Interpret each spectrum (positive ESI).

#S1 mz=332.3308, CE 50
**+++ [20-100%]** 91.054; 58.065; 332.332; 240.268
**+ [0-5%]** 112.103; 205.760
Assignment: The ion is C23H42N+. Likely class: Benzene and substituted derivatives. (p = 1.00). Observed at 751 s.
Peak assignments: 332.332: C23H42N+ precursor; 240.268: C16H34N+ loss of C7H8; 91.054: C7H7+; 58.065: C3H8N+

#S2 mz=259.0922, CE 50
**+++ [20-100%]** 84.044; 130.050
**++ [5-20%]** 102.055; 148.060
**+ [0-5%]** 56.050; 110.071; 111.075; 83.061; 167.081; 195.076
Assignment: The ion is C10H15N2O6+. (p = 1.00). Observed at 751 s.
Peak assignments: 148.060: C5H10NO4+; 130.050: C5H8NO3+; 102.055: C4H8NO2+; 84.044: C4H6NO+; 56.050: C3H6N+

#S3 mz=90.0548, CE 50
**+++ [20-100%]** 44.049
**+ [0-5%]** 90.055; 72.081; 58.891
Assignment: The ion is C3H8NO2+. (p = 1.00). Observed at 752 s.
Peak assignments: 90.055: C3H8NO2+ precursor; 44.049: C2H6N+ loss of CH2O2
Possible structures for C3H7NO2 [M+H]+ (probability): Alanine, CC(N)C(=O)O, p=0.05; Sarcosine, CNCC(=O)O, p=0.05; beta-Alanine, NCCC(=O)O, p=0.04; something else, p=0.86

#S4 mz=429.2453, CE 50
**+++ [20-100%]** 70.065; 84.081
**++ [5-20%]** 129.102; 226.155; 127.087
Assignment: Ion C18H33N6O6+, likely [M+H]+ of C18H32N6O6; structure open. (p = 1.00). Observed at 752 s.
Peak assignments: 226.155: C11H20N3O2+; 129.102: C6H13N2O+; 127.087: C6H11N2O+; 84.081: C5H10N+; 70.065: C4H8N+

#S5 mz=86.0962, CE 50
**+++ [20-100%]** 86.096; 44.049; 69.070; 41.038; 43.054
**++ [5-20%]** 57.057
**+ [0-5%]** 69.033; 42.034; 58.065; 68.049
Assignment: The ion is C5H12N+. May be an in-source fragment. (p = 1.00). Observed at 752 s.
Peak assignments: 86.096: C5H12N+ precursor; 69.070: C5H9+ loss of NH3; 44.049: C2H6N+ loss of C3H6; 43.054: C3H7+ loss of C2H5N; 42.034: C2H4N+ loss of C3H8; 41.038: C3H5+ loss of C2H7N

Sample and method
Organism or sample type: Escherichia coli
Instrument: Thermo Orbitrap Exploris 240
Strain: clinical isolate
Time: 0 h
Material: culture supernatant
Dose: 4x MIC
Project: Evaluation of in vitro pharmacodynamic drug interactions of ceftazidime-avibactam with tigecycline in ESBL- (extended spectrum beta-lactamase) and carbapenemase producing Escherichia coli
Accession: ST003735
